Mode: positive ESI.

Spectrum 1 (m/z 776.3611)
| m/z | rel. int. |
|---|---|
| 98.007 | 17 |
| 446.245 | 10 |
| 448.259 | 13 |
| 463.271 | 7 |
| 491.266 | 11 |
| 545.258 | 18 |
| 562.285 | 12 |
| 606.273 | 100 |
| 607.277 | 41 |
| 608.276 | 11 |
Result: C40H53N7O5S2, [M+H]+: Cobicistat or an isomer (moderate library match). CC(C)c1nc(CN(C)C(=O)NC(CCN2CCOCC2)C(=O)NC(CCC(Cc2ccccc2)NC(=O)OCc2cncs2)Cc2ccccc2)cs1. Belongs to Organic acids and derivatives > Carboxylic acids and derivatives. RT = 312 s.
Assigned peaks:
- 98.007 C4H4NS+

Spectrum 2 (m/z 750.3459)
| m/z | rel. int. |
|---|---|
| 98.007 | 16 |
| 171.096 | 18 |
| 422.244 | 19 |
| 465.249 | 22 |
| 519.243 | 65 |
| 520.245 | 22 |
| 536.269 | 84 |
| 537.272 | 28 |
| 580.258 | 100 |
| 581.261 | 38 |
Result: Ion C38H52N7O5S2+, likely [M+H]+ of C38H51N7O5S2; structure open. Likely class: Carboxylic acids and derivatives. (p = 0.98). RT = 303 s.
Structure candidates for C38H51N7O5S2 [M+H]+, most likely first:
- CC(C)c1nc(CN(C)C(=O)NC(CCNCCO)C(=O)NC(CCC(Cc2ccccc2)NC(=O)OCc2cncs2)Cc2ccccc2)cs1 0.47
- none of these 0.53
Assigned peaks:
- 171.096 C8H15N2S+
- 98.007 C4H4NS+

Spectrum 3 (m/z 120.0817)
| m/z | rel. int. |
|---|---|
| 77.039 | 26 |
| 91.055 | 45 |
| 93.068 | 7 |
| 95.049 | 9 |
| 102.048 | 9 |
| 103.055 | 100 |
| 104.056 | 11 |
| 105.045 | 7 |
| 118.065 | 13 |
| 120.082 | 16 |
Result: The ion is C8H10N+. (p = 1.00). RT = 27 s.
Assigned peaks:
- 120.082 C8H10N+ (precursor)
- 103.055 C8H7+
- 91.055 C7H7+
- 77.039 C6H5+

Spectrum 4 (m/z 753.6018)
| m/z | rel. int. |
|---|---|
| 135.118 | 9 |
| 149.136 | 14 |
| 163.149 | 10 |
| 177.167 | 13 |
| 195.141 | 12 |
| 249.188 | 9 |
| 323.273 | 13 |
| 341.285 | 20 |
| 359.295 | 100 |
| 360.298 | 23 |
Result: The ion is C48H81O6+. (p = 1.00). RT = 408 s.
Assigned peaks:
- 359.295 C24H39O2+
- 341.285 C24H37O+
- 323.273 C24H35+
- 249.188 C16H25O2+
- 163.149 C12H19+
- 135.118 C10H15+

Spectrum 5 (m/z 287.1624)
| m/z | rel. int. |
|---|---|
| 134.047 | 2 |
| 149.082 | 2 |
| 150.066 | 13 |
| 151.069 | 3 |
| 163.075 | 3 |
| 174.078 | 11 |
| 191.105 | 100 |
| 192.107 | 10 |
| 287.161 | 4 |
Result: Putatively abacavir (C14H18N6O, [M+H]+): Nc1nc(NC2CC2)c2ncn(C3C=CC(CO)C3)c2n1. Class: Nucleosides, nucleotides, and analogues > Nucleoside and nucleotide analogues. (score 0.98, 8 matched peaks). RT = 138 s.
Assigned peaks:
- 287.161 C14H19N6O+ (precursor)
- 191.105 C8H11N6+ from *n1cnc2c(NC3CC3)nc(N)nc21
- 174.078 C8H8N5+
- 163.075 C6H7N6+
- 134.047 C5H4N5+

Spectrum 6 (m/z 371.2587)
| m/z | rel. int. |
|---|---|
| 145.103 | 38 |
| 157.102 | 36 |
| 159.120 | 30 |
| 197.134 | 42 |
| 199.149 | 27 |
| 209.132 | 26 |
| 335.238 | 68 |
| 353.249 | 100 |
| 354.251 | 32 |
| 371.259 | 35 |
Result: The ion is C24H35O3+. Likely class: Steroids and steroid derivatives. May be an in-source fragment. (p = 1.00). RT = 289 s.
Assigned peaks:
- 371.259 C24H35O3+ (precursor)
- 353.249 C24H33O2+
- 335.238 C24H31O+
- 199.149 C15H19+
- 197.134 C15H17+
- 157.102 C12H13+
- 145.103 C11H13+

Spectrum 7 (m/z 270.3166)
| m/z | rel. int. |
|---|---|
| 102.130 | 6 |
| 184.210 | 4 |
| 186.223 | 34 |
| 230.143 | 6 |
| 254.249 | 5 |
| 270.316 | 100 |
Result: The ion is C18H40N+. Likely class: Organonitrogen compounds. (p = 0.99). RT = 726 s.
Assigned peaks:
- 270.316 C18H40N+ (precursor)
- 186.223 C12H28N+

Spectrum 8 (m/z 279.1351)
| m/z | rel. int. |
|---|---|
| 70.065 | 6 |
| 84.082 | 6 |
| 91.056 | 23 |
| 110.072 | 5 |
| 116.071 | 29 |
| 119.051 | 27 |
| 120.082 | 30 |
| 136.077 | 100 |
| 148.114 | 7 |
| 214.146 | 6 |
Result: C14H18N2O4, [M+H]+: tyrosyl-proline or an isomer (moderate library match). O=C(O)C1CCCN1C(=O)C(N)Cc1ccc(O)cc1. Compound class: Organic acids and derivatives > Carboxylic acids and derivatives. RT = 35 s.
Assigned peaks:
- 136.077 C8H10NO+
- 120.082 C8H10N+
- 119.051 C8H7O+
- 116.071 C5H10NO2+
- 91.056 C7H7+
- 84.082 C5H10N+
- 70.065 C4H8N+

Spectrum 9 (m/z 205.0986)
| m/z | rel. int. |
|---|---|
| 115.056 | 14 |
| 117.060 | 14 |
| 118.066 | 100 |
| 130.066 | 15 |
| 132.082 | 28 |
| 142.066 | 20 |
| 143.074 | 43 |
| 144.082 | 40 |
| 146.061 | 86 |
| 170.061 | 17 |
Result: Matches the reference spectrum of Tryptophan. Formula C11H12N2O2, ion [M+H]+, structure NC(Cc1c[nH]c2ccccc12)C(=O)O. RT = 47 s.
Assigned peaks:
- 170.061 C11H8NO+
- 146.061 C9H8NO+
- 144.082 C10H10N+
- 143.074 C10H9N+•
- 142.066 C10H8N+
- 132.082 C9H10N+ from *Cc1c[nH]c2ccccc12
- 130.066 C9H8N+ indolylmethyl (quinolinium)
- 118.066 C8H8N+ from *c1c[nH]c2ccccc12
- 115.056 C9H7+

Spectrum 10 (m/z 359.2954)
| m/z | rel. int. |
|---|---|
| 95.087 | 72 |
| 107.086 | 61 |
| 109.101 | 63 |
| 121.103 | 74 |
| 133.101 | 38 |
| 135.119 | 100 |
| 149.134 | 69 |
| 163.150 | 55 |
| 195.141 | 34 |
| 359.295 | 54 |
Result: The ion is C24H39O2+. Likely class: Steroids and steroid derivatives. (p = 1.00). RT = 407 s.
Assigned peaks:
- 359.295 C24H39O2+ (precursor)
- 163.150 C12H19+
- 149.134 C11H17+
- 135.119 C10H15+
- 133.101 C10H13+
- 121.103 C9H13+
- 109.101 C8H13+
- 107.086 C8H11+
- 95.087 C7H11+

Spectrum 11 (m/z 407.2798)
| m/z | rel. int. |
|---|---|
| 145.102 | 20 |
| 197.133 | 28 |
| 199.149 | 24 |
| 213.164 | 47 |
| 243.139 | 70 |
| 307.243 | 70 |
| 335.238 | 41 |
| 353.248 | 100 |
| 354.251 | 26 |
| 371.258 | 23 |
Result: [M+H]+, C24H38O5, CC(CCC(=O)O)C1CCC2C3C(O)CC4CC(O)CCC4(C)C3CC(=O)C12C, 3-alpha-7-beta-12-keto [level 2]. RT = 290 s.
Assigned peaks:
- 371.258 C24H35O3+
- 353.248 C24H33O2+
- 335.238 C24H31O+
- 307.243 C23H31+
- 213.164 C16H21+
- 199.149 C15H19+
- 197.133 C15H17+
- 145.102 C11H13+

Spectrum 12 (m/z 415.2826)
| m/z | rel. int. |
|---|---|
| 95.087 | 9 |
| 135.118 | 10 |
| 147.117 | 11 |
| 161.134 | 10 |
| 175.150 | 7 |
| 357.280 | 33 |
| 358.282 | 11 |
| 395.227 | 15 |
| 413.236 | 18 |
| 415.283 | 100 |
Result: [M+Na]+ of C24H40O4: ChenoDeoxyCholic acid, CC(CCC(=O)O)C1CCC2C3C(O)CC4CC(O)CCC4(C)C3CCC12C, or an isomer much like it. Likely class: Steroids and steroid derivatives. (p = 0.93). RT = 350 s.
Structure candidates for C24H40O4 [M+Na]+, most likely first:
- Deoxycholic acid, CC(CCC(=O)O)C1CCC2C3CCC4CC(O)CCC4(C)C3CC(O)C12C 0.30
- ChenoDeoxyCholic acid, CC(CCC(=O)O)C1CCC2C3C(O)CC4CC(O)CCC4(C)C3CCC12C 0.06
- CC(CCC(=O)O)C1CCC2C3CCC4CC(O)CCC4(C)C3C(O)CC12C 0.05
- Hyodeoxycholic acid, CC(CCC(=O)O)C1CCC2C3CC(O)C4CC(O)CCC4(C)C3CCC12C 0.03
- none of these 0.56
Assigned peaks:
- 415.283 C24H40NaO4+ (precursor)
- 175.150 C13H19+
- 161.134 C12H17+
- 147.117 C11H15+
- 135.118 C10H15+
- 95.087 C7H11+

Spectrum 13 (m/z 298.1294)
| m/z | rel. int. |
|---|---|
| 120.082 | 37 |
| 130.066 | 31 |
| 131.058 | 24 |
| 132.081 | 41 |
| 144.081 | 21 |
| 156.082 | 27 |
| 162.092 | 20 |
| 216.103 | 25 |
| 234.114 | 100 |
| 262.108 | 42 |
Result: Ion C14H20NO6+, likely [M+H]+ of C14H19NO6; structure open. Likely class: Carboxylic acids and derivatives. (p = 0.99). RT = 29 s.
Structure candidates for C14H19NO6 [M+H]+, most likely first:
- O=C(O)C(Cc1ccccc1)NCC1(O)OCC(O)C1O 0.28
- O=CC(NC(Cc1ccccc1)C(=O)O)C(O)C(O)CO (in silico) 0.05
- O=C(O)C(Cc1ccccc1)N=CC(O)C(O)C(O)CO (in silico) 0.03
- none of these 0.64
Assigned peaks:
- 262.108 C14H16NO4+
- 234.114 C13H16NO3+
- 216.103 C13H14NO2+
- 162.092 C10H12NO+
- 156.082 C11H10N+
- 144.081 C10H10N+
- 132.081 C9H10N+
- 130.066 C9H8N+
- 120.082 C8H10N+

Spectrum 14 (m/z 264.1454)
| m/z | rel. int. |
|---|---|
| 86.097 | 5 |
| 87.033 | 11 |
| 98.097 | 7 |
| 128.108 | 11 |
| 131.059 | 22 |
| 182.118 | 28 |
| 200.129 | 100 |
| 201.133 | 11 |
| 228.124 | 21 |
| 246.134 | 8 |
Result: Level 3: related to the [M+H]+ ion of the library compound, CC(C)(C)C(N)C(=O)OCC(=O)C(O)C(O)C(O)CO, with -CH2O (-30.0106 Da). Formula C11H21NO6, [M+H]+. The scaffold is a hypothesis. RT = 22 s.
Assigned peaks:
- 246.134 C11H20NO5+
- 228.124 C11H18NO4+
- 200.129 C10H18NO3+
- 182.118 C10H16NO2+
- 128.108 C7H14NO+
- 98.097 C6H12N+
- 86.097 C5H12N+

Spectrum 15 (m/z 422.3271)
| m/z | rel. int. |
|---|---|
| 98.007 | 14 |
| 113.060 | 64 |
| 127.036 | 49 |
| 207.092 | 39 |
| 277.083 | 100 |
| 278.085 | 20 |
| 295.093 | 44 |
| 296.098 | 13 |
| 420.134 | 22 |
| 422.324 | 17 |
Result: No confident match or formula. RT = 279 s

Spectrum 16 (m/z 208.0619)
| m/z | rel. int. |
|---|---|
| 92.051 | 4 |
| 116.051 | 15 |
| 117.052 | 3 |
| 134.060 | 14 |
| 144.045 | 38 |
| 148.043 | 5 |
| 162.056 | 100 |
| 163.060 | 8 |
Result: Ion C10H10NO4+, likely [M+H]+ of C10H9NO4; structure open. Likely class: Indoles and derivatives. (p = 1.00). RT = 86 s.
Structure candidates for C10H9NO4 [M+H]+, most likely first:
- 2-(7-hydroxy-2-oxo-1,3-dihydroindol-3-yl)acetic acid, O=C(O)CC1C(=O)Nc2c(O)cccc21 0.14
- 2-(6-hydroxy-2-oxo-1,3-dihydroindol-3-yl)acetic acid, O=C(O)CC1C(=O)Nc2cc(O)ccc21 0.05
- 2-(5-hydroxy-2-oxo-1,3-dihydroindol-3-yl)acetic acid, O=C(O)CC1C(=O)Nc2ccc(O)cc21 (in silico) 0.03
- none of these 0.78
Assigned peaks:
- 162.056 C9H8NO2+
- 144.045 C9H6NO+
- 134.060 C8H8NO+
- 116.051 C8H6N+
- 92.051 C6H6N+

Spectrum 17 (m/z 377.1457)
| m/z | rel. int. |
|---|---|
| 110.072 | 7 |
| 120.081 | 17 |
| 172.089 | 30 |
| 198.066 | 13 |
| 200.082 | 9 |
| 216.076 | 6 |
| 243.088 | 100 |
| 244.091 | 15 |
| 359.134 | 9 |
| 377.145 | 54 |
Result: C17H20N4O6, seen as [M+H]+; assigned to Riboflavin, Cc1cc2nc3c(=O)[nH]c(=O)nc-3n(CC(O)C(O)C(O)CO)c2cc1C. Likely class: Pteridines and derivatives. (p = 0.92). RT = 165 s.
Structure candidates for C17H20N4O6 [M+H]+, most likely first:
- Riboflavin, Cc1cc2nc3c(=O)[nH]c(=O)nc-3n(CC(O)C(O)C(O)CO)c2cc1C 0.92
- none of these 0.08
Assigned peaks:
- 377.145 C17H21N4O6+ (precursor)
- 200.082 C11H10N3O+
- 198.066 C8H10N2O4+•
- 120.081 C8H10N+
- 110.072 C5H8N3+

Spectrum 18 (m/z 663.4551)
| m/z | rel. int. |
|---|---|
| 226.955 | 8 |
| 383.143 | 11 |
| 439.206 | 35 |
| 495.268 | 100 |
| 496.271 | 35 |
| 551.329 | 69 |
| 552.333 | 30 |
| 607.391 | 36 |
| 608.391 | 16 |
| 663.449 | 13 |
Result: Putatively Tris(2,4-di-tert-butylphenyl)phosphate (C42H63O4P, [M+H]+): c1cc(OP(=O)(Oc2ccc(C(C)(C)C)cc2C(C)(C)C)Oc2ccc(C(C)(C)C)cc2C(C)(C)C)c(C(C)(C)C)cc1C(C)(C)C. RT = 652 s.
Assigned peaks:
- 607.391 C38H56O4P+
- 551.329 C34H48O4P+
- 495.268 C30H40O4P+
- 439.206 C26H32O4P+
- 383.143 C22H24O4P+

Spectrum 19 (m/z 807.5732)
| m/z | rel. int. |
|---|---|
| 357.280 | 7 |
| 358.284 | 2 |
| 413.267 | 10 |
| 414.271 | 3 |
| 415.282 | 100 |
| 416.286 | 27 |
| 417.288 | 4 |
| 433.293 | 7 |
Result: The ion is C48H80NaO8+. Likely class: Steroids and steroid derivatives. (p = 1.00). RT = 352 s.
Assigned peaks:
- 415.282 C24H40NaO4+
- 413.267 C24H38NaO4+

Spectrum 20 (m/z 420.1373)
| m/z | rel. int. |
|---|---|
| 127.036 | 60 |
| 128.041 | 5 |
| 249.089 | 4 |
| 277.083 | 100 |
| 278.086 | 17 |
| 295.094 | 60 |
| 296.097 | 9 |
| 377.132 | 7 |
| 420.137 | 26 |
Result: Tentative: Dolutegravir (C20H19F2N3O5, [M+H]+), O1CCC(C)N2C(=O)c3c(O)c(=O)c(C(=O)NCc4ccc(F)cc4F)cn3CC12, or a close isomer. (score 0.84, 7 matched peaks). RT = 274 s.
Assigned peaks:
- 420.137 C20H20F2N3O5+ (precursor)
- 377.132 C19H19F2N2O4+
- 295.094 C19H13F2O+

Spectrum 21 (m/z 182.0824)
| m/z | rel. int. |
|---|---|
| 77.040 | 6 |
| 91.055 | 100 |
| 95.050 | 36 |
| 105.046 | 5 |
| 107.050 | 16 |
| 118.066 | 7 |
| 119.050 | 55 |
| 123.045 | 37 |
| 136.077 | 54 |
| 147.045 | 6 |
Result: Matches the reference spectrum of Tyrosine. Formula C9H11NO3, ion [M+H]+, structure c1(O)ccc(CC(N)C(=O)O)cc1. Stereochemistry is not determined. (Organic acids and derivatives > Carboxylic acids and derivatives). RT = 19 s.
Assigned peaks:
- 147.045 C9H7O2+
- 136.077 C8H10NO+ tyrosine immonium
- 123.045 C7H7O2+
- 119.050 C8H7O+
- 118.066 C8H8N+
- 107.050 C7H7O+ hydroxybenzyl
- 95.050 C6H7O+ from *c1ccc(O)cc1
- 91.055 C7H7+ benzyl/tropylium
- 77.040 C6H5+ phenyl

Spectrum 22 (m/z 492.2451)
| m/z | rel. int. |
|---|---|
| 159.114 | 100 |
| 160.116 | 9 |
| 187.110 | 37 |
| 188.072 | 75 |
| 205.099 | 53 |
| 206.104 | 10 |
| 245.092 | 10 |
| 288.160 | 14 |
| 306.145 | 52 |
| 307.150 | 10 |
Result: Ion C23H34N5O7+, likely [M+H]+ of C23H33N5O7; structure open. (p = 0.97). RT = 181 s.
Structure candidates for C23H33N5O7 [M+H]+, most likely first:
- CC(C)C(NC(=O)C(N)CO)C(=O)NC(C(=O)NC(Cc1c[nH]c2ccccc12)C(=O)O)C(C)O (in silico) 0.21
- none of these 0.79
Assigned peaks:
- 205.099 C11H13N2O2+
- 188.072 C11H10NO2+
- 187.110 C8H15N2O3+
- 159.114 C7H15N2O2+

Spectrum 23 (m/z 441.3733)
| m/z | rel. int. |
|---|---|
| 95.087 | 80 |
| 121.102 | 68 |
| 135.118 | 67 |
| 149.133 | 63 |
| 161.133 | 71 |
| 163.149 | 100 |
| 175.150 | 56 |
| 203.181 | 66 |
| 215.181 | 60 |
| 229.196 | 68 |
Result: [M+H]+, C30H48O2, CC1(C)C=CC2(C)CCC3(C)C(=CCC4C5(C)CCC(O)C(C)(CO)C5CCC43C)C2C1, Soyaspongenol C [level 2]. Belongs to Lipids and lipid-like molecules / Prenol lipids. RT = 432 s.
Assigned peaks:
- 229.196 C17H25+
- 215.181 C16H23+
- 203.181 C15H23+
- 175.150 C13H19+
- 163.149 C12H19+
- 161.133 C12H17+
- 149.133 C11H17+
- 135.118 C10H15+
- 121.102 C9H13+
- 95.087 C7H11+

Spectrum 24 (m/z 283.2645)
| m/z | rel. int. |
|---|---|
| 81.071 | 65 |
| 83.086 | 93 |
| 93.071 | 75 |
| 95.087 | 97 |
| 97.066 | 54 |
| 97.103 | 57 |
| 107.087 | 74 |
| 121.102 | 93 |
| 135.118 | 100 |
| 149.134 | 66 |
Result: Ion C18H35O2+, likely [M+H]+ of C18H34O2; structure open. Likely class: Fatty Acyls. (p = 0.86). RT = 419 s.
Assigned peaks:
- 149.134 C11H17+
- 135.118 C10H15+
- 121.102 C9H13+
- 107.087 C8H11+
- 97.103 C7H13+
- 97.066 C6H9O+
- 95.087 C7H11+
- 93.071 C7H9+
- 83.086 C6H11+
- 81.071 C6H9+

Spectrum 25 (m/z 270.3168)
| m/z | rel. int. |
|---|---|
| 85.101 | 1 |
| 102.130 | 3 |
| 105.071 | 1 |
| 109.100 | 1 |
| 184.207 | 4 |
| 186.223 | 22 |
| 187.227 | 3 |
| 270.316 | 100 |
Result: The ion is C18H40N+. Likely class: Organonitrogen compounds. (p = 1.00). RT = 354 s.
Assigned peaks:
- 270.316 C18H40N+ (precursor)
- 186.223 C12H28N+
- 184.207 C12H26N+
- 102.130 C6H16N+
- 85.101 C6H13+

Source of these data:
Organism: Homo sapiens
Instrument: maXis
Preparation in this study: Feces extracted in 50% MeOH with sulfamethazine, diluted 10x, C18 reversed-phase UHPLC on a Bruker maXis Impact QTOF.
Treatment: no buffer
Extract: 50% methanol
Method: C18 RP-UHPLC, Bruker maXis Impact
Clinical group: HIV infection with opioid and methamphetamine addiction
Material: feces
Study: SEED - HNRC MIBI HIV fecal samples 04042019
